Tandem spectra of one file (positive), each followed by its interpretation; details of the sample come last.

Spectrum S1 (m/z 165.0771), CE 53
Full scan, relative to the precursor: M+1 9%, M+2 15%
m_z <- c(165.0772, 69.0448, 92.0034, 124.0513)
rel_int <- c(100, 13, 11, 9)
The ion is C7H9N4O+. Retention time: 1410 s.
Peaks: 165.0772: C7H9N4O+ precursor | 124.0513: C5H6N3O+ | 69.0448: C3H5N2+

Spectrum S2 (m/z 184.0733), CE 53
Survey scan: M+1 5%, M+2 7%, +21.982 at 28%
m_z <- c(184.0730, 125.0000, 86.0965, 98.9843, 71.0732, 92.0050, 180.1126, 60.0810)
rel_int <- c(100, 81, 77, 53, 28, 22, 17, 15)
The ion is C5H15NO4P+. Retention time: 1411 s.
Peaks: 184.0730: C5H15NO4P+ precursor | 125.0000: C2H6O4P+ | 98.9843: H4O4P+ | 86.0965: C5H12N+ | 60.0810: C3H10N+

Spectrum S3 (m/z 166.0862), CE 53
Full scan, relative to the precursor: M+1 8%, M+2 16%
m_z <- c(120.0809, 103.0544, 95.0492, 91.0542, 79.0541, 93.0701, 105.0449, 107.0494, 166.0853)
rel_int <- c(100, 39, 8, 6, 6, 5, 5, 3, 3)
[M+H]+, C9H11NO2, NC(Cc1ccccc1)C(=O)O, Phenylalanine [level 2]. Belongs to Organic acids and derivatives / Carboxylic acids and derivatives. Retention time: 1413 s.
Peaks: 166.0853: C9H12NO2+ precursor | 120.0809: C8H10N+ phenylalanine immonium | 107.0494: C7H7O+ | 103.0544: C8H7+ | 95.0492: C6H7O+ | 93.0701: C7H9+ (*Cc1ccccc1) | 91.0542: C7H7+ benzyl/tropylium | 79.0541: C6H7+ (*c1ccccc1)

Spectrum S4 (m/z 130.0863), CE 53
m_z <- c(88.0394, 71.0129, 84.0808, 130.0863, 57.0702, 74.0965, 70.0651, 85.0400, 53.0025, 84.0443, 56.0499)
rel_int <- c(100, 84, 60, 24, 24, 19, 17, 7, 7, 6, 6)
Ion C6H12NO2+, likely [M+H]+ of C6H11NO2; structure open. Retention time: 1416 s.
Peaks: 130.0863: C6H12NO2+ precursor | 88.0394: C3H6NO2+ | 84.0808: C5H10N+ | 84.0443: C4H6NO+ | 74.0965: C4H12N+ | 71.0129: C3H3O2+ | 70.0651: C4H8N+ | 57.0702: C4H9+ | 56.0499: C3H6N+ | 53.0025: C3HO+
Possible structures for C6H11NO2 [M+H]+ (probability): Pipecolic acid, O=C(O)C1CCCCN1, p=0.33 | 2-iminohexanoic acid, CCCCC(=N)C(=O)O, p=0.04 | none of these, p=0.63

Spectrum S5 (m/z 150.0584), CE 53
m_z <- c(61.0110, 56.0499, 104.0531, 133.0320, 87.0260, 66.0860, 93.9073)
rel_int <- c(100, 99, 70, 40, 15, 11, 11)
C5H11NO2S, seen as [M+H]+. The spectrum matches Methionine, NC(CCSC)C(=O)O (MSI level 2). Compound class: Organic acids and derivatives / Carboxylic acids and derivatives. Retention time: 1417 s.
Peaks: 133.0320: C5H9O2S+ | 104.0531: C4H10NS+ | 87.0260: C4H7S+ | 61.0110: C2H5S+ | 56.0499: C3H6N+

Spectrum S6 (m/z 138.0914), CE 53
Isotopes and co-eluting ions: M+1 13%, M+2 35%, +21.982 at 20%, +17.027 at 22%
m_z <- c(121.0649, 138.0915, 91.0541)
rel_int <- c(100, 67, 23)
The ion is C8H12NO+. Retention time: 1417 s.
Peaks: 138.0915: C8H12NO+ precursor | 121.0649: C8H9O+ | 91.0541: C7H7+

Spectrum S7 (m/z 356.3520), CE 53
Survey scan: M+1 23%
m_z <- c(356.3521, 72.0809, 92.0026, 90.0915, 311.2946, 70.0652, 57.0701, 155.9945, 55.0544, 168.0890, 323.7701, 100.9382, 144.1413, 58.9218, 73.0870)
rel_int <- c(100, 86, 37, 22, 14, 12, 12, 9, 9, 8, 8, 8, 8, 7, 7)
Ion C22H46NO2+, likely [M+H]+ of C22H45NO2; structure open. Class: Fatty Acyls. Retention time: 1420 s.
Peaks: 356.3521: C22H46NO2+ precursor | 311.2946: C20H39O2+ | 90.0915: C4H12NO+ | 72.0809: C4H10N+ | 70.0652: C4H8N+ | 57.0701: C4H9+ | 55.0544: C4H7+
Possible structures for C22H45NO2 [M+H]+ (probability): 2-(dimethylamino)ethyl octadecanoate, CCCCCCCCCCCCCCCCCC(=O)OCCN(C)C, p=0.28 | 1-(dimethylamino)ethyl octadecanoate, CCCCCCCCCCCCCCCCCC(=O)OC(C)N(C)C, p=0.04 | none of these, p=0.68

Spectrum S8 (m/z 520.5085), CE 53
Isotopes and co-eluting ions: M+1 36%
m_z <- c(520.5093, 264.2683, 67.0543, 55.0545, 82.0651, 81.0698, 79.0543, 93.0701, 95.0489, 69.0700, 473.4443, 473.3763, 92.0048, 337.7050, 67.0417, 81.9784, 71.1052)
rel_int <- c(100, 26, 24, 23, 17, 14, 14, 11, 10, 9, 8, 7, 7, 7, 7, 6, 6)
ceramide; Cer 18:1;O2/16:0; C34H67NO3; [M+H-H2O]+. Double-bond positions are not determined. Retention time: 1420 s.
Peaks: 520.5093: C34H66NO2+ precursor | 264.2683: C18H34N+ | 95.0489: C6H7O+ | 93.0701: C7H9+ | 82.0651: C5H8N+ | 81.0698: C6H9+ | 79.0543: C6H7+ | 69.0700: C5H9+ | 67.0543: C5H7+ | 55.0545: C4H7+

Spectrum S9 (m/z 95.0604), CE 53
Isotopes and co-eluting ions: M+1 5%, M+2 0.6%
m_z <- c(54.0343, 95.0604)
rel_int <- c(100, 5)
The ion is C5H7N2+. Retention time: 1423 s.
Peaks: 95.0604: C5H7N2+ precursor | 54.0343: C3H4N+

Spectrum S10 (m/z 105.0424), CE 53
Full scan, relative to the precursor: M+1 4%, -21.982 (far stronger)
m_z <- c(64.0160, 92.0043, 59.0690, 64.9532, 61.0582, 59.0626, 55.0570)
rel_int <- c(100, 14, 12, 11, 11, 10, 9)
The ion is C4H6N2Na+. Another ion of the same compound would help confirm this. Retention time: 1423 s.
Peaks: 64.0160: C2H3NNa+

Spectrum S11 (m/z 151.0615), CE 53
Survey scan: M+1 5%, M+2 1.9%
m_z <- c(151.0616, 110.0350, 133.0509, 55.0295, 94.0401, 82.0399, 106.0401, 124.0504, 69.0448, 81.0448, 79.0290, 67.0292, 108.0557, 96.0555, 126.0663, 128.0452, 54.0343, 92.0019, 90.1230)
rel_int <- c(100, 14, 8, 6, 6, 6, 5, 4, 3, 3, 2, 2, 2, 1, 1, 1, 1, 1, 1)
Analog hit: Hypoxanthine | O=c1[nH]cnc2[nH]cnc12 | [M+H]+ | delta +14.0157 | +CH2. That gives C6H6N4O ([M+H]+). The formula is firmer than the structure. Retention time: 1423 s.
Peaks: 151.0616: C6H7N4O+ precursor | 133.0509: C6H5N4+ | 124.0504: C5H6N3O+ | 110.0350: C4H4N3O+ | 108.0557: C5H6N3+ | 106.0401: C5H4N3+ | 96.0555: C4H6N3+ | 94.0401: C4H4N3+ | 82.0399: C3H4N3+ | 81.0448: C4H5N2+ | 79.0290: C4H3N2+ | 69.0448: C3H5N2+ | 67.0292: C3H3N2+ | 55.0295: C2H3N2+ | 54.0343: C3H4N+

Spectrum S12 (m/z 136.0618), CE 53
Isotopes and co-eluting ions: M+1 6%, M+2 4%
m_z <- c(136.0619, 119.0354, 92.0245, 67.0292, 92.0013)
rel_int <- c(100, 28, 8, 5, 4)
The ion is C5H6N5+. Class: Imidazopyrimidines. Retention time: 1423 s.
Peaks: 136.0619: C5H6N5+ precursor | 119.0354: C5H3N4+ | 92.0245: C4H2N3+ | 67.0292: C3H3N2+

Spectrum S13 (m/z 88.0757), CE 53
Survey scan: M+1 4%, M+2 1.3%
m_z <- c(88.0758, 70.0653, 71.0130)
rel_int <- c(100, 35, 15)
Ion C4H10NO+, likely [M+H]+ of C4H9NO; structure open. Retention time: 1426 s.
Peaks: 88.0758: C4H10NO+ precursor | 70.0653: C4H8N+
Possible structures for C4H9NO [M+H]+ (probability): 2-(1-Aziridinyl)ethanol, OCCN1CC1, p=0.10 | Morpholine, C1COCCN1, p=0.05 | pyrrolidin-3-ol, OC1CCNC1, p=0.04 | none of these, p=0.81

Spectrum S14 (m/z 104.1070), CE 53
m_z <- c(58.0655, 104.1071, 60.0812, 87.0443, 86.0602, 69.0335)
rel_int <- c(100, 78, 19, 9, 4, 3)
The ion is C5H14NO+. Class: Organonitrogen compounds. Retention time: 1426 s.
Peaks: 104.1071: C5H14NO+ precursor | 60.0812: C3H10N+ | 58.0655: C3H8N+

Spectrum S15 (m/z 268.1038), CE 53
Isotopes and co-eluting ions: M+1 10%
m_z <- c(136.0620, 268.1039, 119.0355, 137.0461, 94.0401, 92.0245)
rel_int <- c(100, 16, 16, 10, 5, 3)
Level 2: Adenosine | C10H13N5O4 | [M+H]+ | Nc1ncnc2c1ncn2C1OC(CO)C(O)C1O. Retention time: 1429 s.
Peaks: 268.1039: C10H14N5O4+ precursor | 137.0461: C5H5N4O+ | 136.0620: C5H6N5+ protonated adenine | 119.0355: C5H3N4+ | 94.0401: C4H4N3+ | 92.0245: C4H2N3+

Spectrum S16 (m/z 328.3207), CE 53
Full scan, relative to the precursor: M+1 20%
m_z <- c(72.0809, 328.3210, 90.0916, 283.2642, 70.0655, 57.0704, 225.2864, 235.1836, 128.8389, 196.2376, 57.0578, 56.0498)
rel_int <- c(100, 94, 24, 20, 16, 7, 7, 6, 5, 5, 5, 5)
Ion C20H42NO2+, likely [M+H]+ of C20H41NO2; structure open. Class: Fatty Acyls. Retention time: 1432 s.
Peaks: 328.3210: C20H42NO2+ precursor | 283.2642: C18H35O2+ | 90.0916: C4H12NO+ | 72.0809: C4H10N+ | 70.0655: C4H8N+ | 57.0704: C4H9+ | 56.0498: C3H6N+
Possible structures for C20H41NO2 [M+H]+ (probability): 2-(dimethylamino)ethyl hexadecanoate, CCCCCCCCCCCCCCCC(=O)OCCN(C)C, p=0.16 | 1-(dimethylamino)ethyl hexadecanoate, CCCCCCCCCCCCCCCC(=O)OC(C)N(C)C, p=0.09 | none of these, p=0.75

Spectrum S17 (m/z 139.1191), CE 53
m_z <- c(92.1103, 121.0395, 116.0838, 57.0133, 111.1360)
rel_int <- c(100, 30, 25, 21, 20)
Unassigned. Retention time: 1433 s.

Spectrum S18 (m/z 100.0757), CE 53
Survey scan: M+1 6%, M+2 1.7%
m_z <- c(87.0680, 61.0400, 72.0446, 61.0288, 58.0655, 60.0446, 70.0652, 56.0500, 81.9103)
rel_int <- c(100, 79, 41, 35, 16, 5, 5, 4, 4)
The ion is C5H10NO+. Retention time: 1433 s.
Peaks: 72.0446: C3H6NO+ | 70.0652: C4H8N+ | 60.0446: C2H6NO+ | 58.0655: C3H8N+

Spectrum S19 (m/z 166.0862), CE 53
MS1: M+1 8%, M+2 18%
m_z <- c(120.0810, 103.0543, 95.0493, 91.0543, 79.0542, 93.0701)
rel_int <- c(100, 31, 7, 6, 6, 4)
[M+H]+ of Phenylalanine (C9H11NO2); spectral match. c1ccc(CC(N)C(=O)O)cc1. Belongs to Organic acids and derivatives / Carboxylic acids and derivatives. Retention time: 1436 s.
Peaks: 120.0810: C8H10N+ phenylalanine immonium | 103.0543: C8H7+ | 95.0493: C6H7O+ | 93.0701: C7H9+ (*Cc1ccccc1) | 91.0543: C7H7+ benzyl/tropylium | 79.0542: C6H7+ (*c1ccccc1)

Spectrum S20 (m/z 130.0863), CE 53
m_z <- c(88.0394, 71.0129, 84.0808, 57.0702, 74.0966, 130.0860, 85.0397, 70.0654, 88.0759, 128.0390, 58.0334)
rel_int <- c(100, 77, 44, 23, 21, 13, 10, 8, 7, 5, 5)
Ion C6H12NO2+, likely [M+H]+ of C6H11NO2; structure open. Retention time: 1439 s.
Peaks: 130.0860: C6H12NO2+ precursor | 88.0759: C4H10NO+ | 88.0394: C3H6NO2+ | 84.0808: C5H10N+ | 74.0966: C4H12N+ | 71.0129: C3H3O2+ | 70.0654: C4H8N+ | 57.0702: C4H9+
Possible structures for C6H11NO2 [M+H]+ (probability): CC(C)NC(=O)C=CO (in silico), p=0.09 | 3-propoxyprop-2-enamide, CCCOC=CC(N)=O, p=0.03 | 3-hydroxy-N-propylprop-2-enamide, CCCNC(=O)C=CO, p=0.03 | none of these, p=0.85

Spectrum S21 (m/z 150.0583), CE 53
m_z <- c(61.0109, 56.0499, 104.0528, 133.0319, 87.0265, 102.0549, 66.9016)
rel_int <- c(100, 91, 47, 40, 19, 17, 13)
Methionine, C5H11NO2S, [M+H]+, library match (level 2). SMILES CSCCC(N)C(=O)O. Retention time: 1439 s.
Peaks: 133.0319: C5H9O2S+ | 104.0528: C4H10NS+ | 102.0549: C4H8NO2+ | 87.0265: C4H7S+ | 61.0109: C2H5S+ | 56.0499: C3H6N+

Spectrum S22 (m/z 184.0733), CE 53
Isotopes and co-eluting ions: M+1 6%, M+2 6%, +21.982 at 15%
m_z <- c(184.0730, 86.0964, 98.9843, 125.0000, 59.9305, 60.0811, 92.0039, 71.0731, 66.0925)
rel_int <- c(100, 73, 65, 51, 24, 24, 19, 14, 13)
The ion is C5H15NO4P+. Retention time: 1440 s.
Peaks: 184.0730: C5H15NO4P+ precursor | 125.0000: C2H6O4P+ | 98.9843: H4O4P+ | 86.0964: C5H12N+ | 60.0811: C3H10N+

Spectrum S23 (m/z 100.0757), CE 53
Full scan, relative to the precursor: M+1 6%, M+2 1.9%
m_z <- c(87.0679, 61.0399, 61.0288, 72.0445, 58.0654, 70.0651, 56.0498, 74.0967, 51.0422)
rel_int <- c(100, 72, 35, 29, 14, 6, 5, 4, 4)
The ion is C5H10NO+. Retention time: 1443 s.
Peaks: 72.0445: C3H6NO+ | 70.0651: C4H8N+ | 58.0654: C3H8N+ | 56.0498: C3H6N+

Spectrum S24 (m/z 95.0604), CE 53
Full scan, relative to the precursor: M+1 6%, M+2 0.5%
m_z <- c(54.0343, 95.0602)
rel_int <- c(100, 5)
The ion is C5H7N2+. Retention time: 1445 s.
Peaks: 95.0602: C5H7N2+ precursor | 54.0343: C3H4N+

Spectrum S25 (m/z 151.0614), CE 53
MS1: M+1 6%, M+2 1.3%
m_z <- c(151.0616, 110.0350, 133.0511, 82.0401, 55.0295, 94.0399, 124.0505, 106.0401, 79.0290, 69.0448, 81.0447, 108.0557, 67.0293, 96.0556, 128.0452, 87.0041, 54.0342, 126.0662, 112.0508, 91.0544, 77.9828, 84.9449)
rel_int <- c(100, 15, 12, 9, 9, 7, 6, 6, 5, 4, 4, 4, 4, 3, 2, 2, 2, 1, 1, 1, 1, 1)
The ion is C6H7N4O+. Class: Imidazopyrimidines. Retention time: 1445 s.
Peaks: 151.0616: C6H7N4O+ precursor | 133.0511: C6H5N4+ | 124.0505: C5H6N3O+ | 112.0508: C4H6N3O+ | 110.0350: C4H4N3O+ | 108.0557: C5H6N3+ | 106.0401: C5H4N3+ | 96.0556: C4H6N3+ | 94.0399: C4H4N3+ | 82.0401: C3H4N3+ | 81.0447: C4H5N2+ | 79.0290: C4H3N2+ | 69.0448: C3H5N2+ | 67.0293: C3H3N2+ | 55.0295: C2H3N2+ | 54.0342: C3H4N+

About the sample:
Organism or sample type: Mus musculus
MS platform: Thermo Q Exactive Orbitrap
Time: 4 h after injection
Material: duodenum intestinal content
Treatment: vehicle (saline)
Sample: treatment group: Vehicle; chromatography: HILIC; Merck SeQuant ZIC-HILIC (150 x 2.1 mm, 5 µm); sample source: Intestinal content
Project: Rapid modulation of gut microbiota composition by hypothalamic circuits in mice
